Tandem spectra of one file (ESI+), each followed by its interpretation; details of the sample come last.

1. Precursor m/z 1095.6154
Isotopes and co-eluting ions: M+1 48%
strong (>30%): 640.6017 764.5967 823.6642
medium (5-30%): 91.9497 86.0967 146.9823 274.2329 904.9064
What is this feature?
No annotation. RT 957 s. CE 27.5.

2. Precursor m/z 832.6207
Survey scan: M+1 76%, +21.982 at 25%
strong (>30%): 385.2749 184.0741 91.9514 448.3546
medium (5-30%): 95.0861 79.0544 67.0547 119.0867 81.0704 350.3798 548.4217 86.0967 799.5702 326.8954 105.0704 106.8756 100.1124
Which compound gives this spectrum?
Ion formula C49H87NO7P+; adduct and structure open. Class: Glycerophospholipids. (p = 0.97). RT 963 s. CE 27.5.
Fragment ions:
  448.3546 C24H51NO4P+
  350.3798 C24H48N+
  184.0741 C5H15NO4P+
  119.0867 C9H11+
  105.0704 C8H9+
  100.1124 C6H14N+
  95.0861 C7H11+
  86.0967 C5H12N+
  81.0704 C6H9+
  79.0544 C6H7+
  67.0547 C5H7+

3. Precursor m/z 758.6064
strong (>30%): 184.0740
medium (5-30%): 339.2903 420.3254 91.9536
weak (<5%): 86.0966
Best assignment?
Ion formula C43H85NO7P+; adduct and structure open. (p = 0.99). RT 976 s. CE 27.5.
Fragment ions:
  420.3254 C22H47NO4P+
  339.2903 C21H39O3+
  184.0740 C5H15NO4P+

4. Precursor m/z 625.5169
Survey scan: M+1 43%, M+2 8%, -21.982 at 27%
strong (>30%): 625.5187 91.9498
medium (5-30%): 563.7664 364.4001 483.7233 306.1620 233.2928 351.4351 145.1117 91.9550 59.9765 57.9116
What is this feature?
Not annotated. RT 979 s. CE 27.5.

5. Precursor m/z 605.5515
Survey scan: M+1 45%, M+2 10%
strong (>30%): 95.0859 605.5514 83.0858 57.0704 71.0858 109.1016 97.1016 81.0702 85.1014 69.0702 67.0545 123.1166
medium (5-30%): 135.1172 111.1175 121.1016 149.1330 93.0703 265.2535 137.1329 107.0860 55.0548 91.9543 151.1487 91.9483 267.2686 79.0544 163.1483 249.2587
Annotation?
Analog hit: DG 34:1 | [M+H-H2O]+ | delta +28.0313 | +C2H4. That gives C39H73O4+. Suggests C2H4 more (chain two carbons longer, or two methyls). Treat the relationship as a lead only. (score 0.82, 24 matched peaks). RT 981 s. CE 27.5.
Fragment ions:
  605.5514 C39H73O4+ (precursor)
  267.2686 C18H35O+
  265.2535 C18H33O+
  163.1483 C12H19+
  151.1487 C11H19+
  149.1330 C11H17+
  137.1329 C10H17+
  135.1172 C10H15+
  123.1166 C9H15+
  121.1016 C9H13+
  111.1175 C8H15+
  109.1016 C8H13+
  107.0860 C8H11+
  97.1016 C7H13+
  95.0859 C7H11+
  93.0703 C7H9+
  85.1014 C6H13+
  83.0858 C6H11+
  81.0702 C6H9+
  79.0544 C6H7+
  71.0858 C5H11+
  69.0702 C5H9+
  67.0545 C5H7+
  57.0704 C4H9+
  55.0548 C4H7+

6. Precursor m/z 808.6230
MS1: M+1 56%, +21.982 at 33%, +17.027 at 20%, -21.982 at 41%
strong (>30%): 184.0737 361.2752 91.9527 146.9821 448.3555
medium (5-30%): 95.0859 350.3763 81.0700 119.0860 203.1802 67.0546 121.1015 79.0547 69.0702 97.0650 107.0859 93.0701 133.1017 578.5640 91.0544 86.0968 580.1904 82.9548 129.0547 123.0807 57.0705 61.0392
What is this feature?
Lipid PE O-42:5 (C47H86NO7P, [M+H]+); chains and positions are not fixed. (p = 0.91). RT 983 s. CE 27.5.
Fragment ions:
  448.3555 C24H51NO4P+
  361.2752 C23H37O3+
  203.1802 C15H23+
  184.0737 C5H15NO4P+
  133.1017 C10H13+
  129.0547 C6H9O3+
  123.0807 C8H11O+
  121.1015 C9H13+
  119.0860 C9H11+
  107.0859 C8H11+
  97.0650 C6H9O+
  95.0859 C7H11+
  93.0701 C7H9+
  91.0544 C7H7+
  86.0968 C5H12N+
  81.0700 C6H9+
  79.0547 C6H7+
  69.0702 C5H9+
  67.0546 C5H7+
  57.0705 C4H9+

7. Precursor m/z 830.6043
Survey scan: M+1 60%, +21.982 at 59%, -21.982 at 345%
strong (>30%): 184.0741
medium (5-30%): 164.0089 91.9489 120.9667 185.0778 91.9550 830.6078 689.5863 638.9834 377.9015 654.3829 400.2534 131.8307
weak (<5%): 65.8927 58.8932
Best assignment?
Ion formula C47H86NNaO7P+; adduct and structure open. This ion alone may not settle the call. (p = 0.90). RT 985 s. CE 27.5.
Fragment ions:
  830.6078 C47H86NNaO7P+ (precursor)
  689.5863 C45H78NaO3+ (C2H8NO4P lost)
  164.0089 C2H8NNaO4P+

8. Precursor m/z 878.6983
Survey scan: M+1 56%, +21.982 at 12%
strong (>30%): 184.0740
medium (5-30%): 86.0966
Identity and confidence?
Lipid PC O-44:5 (C52H96NO7P, [M+H]+); chains and positions are not fixed. (p = 0.96). RT 992 s. CE 27.5.
Fragment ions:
  184.0740 C5H15NO4P+
  86.0966 C5H12N+

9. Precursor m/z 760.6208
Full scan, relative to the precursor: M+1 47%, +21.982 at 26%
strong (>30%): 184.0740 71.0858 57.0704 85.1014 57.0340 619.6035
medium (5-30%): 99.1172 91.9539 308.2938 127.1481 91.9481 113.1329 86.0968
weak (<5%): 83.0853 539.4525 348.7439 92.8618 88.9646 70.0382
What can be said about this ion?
Ion formula C43H87NO7P+; adduct and structure open. (p = 0.98). RT 995 s. CE 27.5.
Fragment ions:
  619.6035 C41H79O3+ (C2H8NO4P lost)
  308.2938 C20H38NO+
  184.0740 C5H15NO4P+
  127.1481 C9H19+
  113.1329 C8H17+
  99.1172 C7H15+
  86.0968 C5H12N+
  85.1014 C6H13+
  83.0853 C6H11+
  71.0858 C5H11+
  57.0704 C4H9+
  57.0340 C3H5O+

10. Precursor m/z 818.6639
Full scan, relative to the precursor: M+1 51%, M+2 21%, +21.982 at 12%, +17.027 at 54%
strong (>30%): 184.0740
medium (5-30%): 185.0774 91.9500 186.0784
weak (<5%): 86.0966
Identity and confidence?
PC 38:0, C46H92NO8P, [M+H]+; phosphatidylcholine by its class-specific fragments. Sum composition; the individual chains are not resolved. RT 998 s. CE 27.5.
Fragment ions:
  184.0740 C5H15NO4P+

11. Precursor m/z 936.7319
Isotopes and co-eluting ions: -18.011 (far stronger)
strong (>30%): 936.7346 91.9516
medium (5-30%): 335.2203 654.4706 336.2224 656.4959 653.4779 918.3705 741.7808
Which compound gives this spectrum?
Not annotated. RT 1013 s. CE 27.5.

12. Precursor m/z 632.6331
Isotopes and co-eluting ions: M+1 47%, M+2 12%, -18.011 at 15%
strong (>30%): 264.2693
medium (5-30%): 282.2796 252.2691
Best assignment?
Ion formula C42H82NO2+; adduct and structure open. (p = 1.00). RT 1015 s. CE 27.5.
Fragment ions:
  282.2796 C18H36NO+
  264.2693 C18H34N+
  252.2691 C17H34N+

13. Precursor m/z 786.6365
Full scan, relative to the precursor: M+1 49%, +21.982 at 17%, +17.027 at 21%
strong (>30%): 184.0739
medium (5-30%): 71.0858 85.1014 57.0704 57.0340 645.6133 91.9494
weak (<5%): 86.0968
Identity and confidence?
Ion formula C45H89NO7P+; adduct and structure open. (p = 0.97). RT 1015 s. CE 27.5.
Fragment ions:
  184.0739 C5H15NO4P+
  85.1014 C6H13+
  71.0858 C5H11+
  57.0704 C4H9+
  57.0340 C3H5O+

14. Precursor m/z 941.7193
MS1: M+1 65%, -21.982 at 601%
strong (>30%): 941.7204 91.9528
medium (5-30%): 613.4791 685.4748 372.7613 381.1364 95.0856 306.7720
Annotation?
No annotation. RT 1019 s. CE 27.5.

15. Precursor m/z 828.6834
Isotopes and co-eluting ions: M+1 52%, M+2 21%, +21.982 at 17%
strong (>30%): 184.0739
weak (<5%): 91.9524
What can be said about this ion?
Ion C48H95NO7P+, likely [M+H]+ of C48H94NO7P; structure open. (p = 0.99). RT 1021 s. CE 27.5.
Fragment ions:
  184.0739 C5H15NO4P+

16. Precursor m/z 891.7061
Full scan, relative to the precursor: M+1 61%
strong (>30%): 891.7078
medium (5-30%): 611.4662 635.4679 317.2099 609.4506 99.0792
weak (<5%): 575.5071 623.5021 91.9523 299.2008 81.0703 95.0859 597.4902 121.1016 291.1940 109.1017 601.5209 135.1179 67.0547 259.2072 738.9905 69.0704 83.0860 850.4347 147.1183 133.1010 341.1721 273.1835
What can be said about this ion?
Ion formula probably C55H96NaO7+. RT 1030 s. CE 27.5.
Fragment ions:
  891.7078 C55H96NaO7+ (precursor)
  635.4679 C39H64NaO5+
  341.1721 C19H26NaO4+
  291.1940 C16H28NaO3+
  273.1835 C16H26NaO2+
  259.2072 C18H27O+
  147.1183 C11H15+
  135.1179 C10H15+
  133.1010 C10H13+
  121.1016 C9H13+
  109.1017 C8H13+
  95.0859 C7H11+
  83.0860 C6H11+
  81.0703 C6H9+
  69.0704 C5H9+
  67.0547 C5H7+

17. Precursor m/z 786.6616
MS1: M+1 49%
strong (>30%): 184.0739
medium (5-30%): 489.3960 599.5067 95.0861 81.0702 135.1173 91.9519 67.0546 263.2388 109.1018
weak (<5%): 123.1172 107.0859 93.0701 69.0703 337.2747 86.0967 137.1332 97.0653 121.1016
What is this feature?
[M+NH4]+ of TG 46:5, C49H84O6 (rule-based lipid annotation). RT 1049 s. CE 27.5.
Fragment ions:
  599.5067 C39H67O4+ (C10H21NO2 lost)
  489.3960 C31H53O4+
  337.2747 C21H37O3+
  263.2388 C18H31O+
  135.1173 C10H15+
  123.1172 C9H15+
  109.1018 C8H13+
  107.0859 C8H11+
  95.0861 C7H11+
  93.0701 C7H9+
  81.0702 C6H9+
  69.0703 C5H9+
  67.0546 C5H7+

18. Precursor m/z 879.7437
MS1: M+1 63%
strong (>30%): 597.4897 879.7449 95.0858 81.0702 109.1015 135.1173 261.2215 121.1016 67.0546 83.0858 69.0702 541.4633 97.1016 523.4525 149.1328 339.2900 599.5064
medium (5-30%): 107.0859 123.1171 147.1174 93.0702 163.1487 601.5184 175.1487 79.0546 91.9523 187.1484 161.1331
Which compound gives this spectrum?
Ion C57H99O6+, likely [M+H]+ of C57H98O6; structure open. (p = 0.92). RT 1060 s. CE 27.5.
Fragment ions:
  879.7449 C57H99O6+ (precursor)
  601.5184 C39H69O4+
  599.5064 C39H67O4+
  597.4897 C39H65O4+
  541.4633 C36H61O3+
  523.4525 C36H59O2+
  339.2900 C21H39O3+
  261.2215 C18H29O+
  187.1484 C14H19+
  175.1487 C13H19+
  163.1487 C12H19+
  161.1331 C12H17+
  149.1328 C11H17+
  147.1174 C11H15+
  135.1173 C10H15+
  123.1171 C9H15+
  121.1016 C9H13+
  109.1015 C8H13+
  107.0859 C8H11+
  97.1016 C7H13+
  95.0858 C7H11+
  93.0702 C7H9+
  83.0858 C6H11+
  81.0702 C6H9+
  79.0546 C6H7+
  69.0702 C5H9+
  67.0546 C5H7+

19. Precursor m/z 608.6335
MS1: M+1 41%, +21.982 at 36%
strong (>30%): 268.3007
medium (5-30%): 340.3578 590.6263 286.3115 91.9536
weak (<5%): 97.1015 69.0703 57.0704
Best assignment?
Ion C40H82NO2+, likely [M+H]+ of C40H81NO2; structure open. (p = 0.84). RT 1065 s. CE 27.5.
Candidates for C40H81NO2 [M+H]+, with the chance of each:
  N-[(2S,3R)-3-hydroxyoctadecan-2-yl]docosanamide, CCCCCCCCCCCCCCCCCCCCCC(=O)NC(C)C(O)CCCCCCCCCCCCCCC 0.30
  other 0.70
Fragment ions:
  590.6263 C40H80NO+ (H2O lost)
  340.3578 C22H46NO+
  286.3115 C18H40NO+
  268.3007 C18H38N+
  97.1015 C7H13+
  69.0703 C5H9+

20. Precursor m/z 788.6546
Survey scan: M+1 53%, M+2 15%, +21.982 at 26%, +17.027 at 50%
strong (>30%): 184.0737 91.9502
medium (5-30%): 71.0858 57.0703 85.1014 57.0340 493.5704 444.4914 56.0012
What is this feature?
[M+H]+ of PC O-37:1, C45H90NO7P (rule-based lipid annotation). Sum composition; the individual chains are not resolved. RT 1068 s. CE 27.5.
Fragment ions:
  493.5704 C35H73+
  184.0737 C5H15NO4P+
  85.1014 C6H13+
  71.0858 C5H11+
  57.0703 C4H9+
  57.0340 C3H5O+

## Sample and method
Sample origin: Mus musculus
Mass spectrometer: Thermo Q Exactive Orbitrap
Medium: control diet
Material: blood plasma
Treatment: vehicle
Sample metadata: sample source: Plasma; chromatography: Reversed phase; Thermo Acclaim C30 (150 x 2.1mm,3um); diet: ctrl
Data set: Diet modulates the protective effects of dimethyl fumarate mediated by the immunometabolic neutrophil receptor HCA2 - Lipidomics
